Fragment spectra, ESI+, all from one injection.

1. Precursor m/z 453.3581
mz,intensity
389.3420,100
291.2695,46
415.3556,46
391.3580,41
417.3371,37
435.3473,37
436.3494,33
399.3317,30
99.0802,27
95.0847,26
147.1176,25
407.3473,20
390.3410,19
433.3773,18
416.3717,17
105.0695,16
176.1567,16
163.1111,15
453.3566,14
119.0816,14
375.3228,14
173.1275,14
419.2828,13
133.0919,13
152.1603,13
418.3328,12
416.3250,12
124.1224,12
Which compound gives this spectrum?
Composition C27H49O5+; not identified further. Elutes at 9.9 min.

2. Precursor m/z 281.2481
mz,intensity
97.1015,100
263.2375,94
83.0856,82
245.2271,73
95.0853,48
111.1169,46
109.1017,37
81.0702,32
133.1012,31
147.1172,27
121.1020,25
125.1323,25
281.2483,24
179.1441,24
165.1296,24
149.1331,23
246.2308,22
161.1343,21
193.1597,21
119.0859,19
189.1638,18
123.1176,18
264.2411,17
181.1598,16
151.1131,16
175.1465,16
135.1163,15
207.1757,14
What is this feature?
C18H33O2+; most likely C18H32O2 as [M+H]+. No structure assigned. Class: Fatty Acyls. Elutes at 10.1 min.

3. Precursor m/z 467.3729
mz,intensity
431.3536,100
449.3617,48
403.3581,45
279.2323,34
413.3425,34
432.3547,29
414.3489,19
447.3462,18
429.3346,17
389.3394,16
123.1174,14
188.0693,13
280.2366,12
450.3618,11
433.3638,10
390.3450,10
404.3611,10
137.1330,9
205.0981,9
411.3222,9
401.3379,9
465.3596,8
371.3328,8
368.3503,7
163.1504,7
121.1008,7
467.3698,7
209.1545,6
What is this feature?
Ion formula probably C28H51O5+. Elutes at 9.8 min.

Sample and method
Organism: Homo sapiens
Acquired on: maXis 4G
Preparation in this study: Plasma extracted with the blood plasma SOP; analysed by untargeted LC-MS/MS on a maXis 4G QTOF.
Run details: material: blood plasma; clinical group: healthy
Project: Nobel twin study blood plasma
Repository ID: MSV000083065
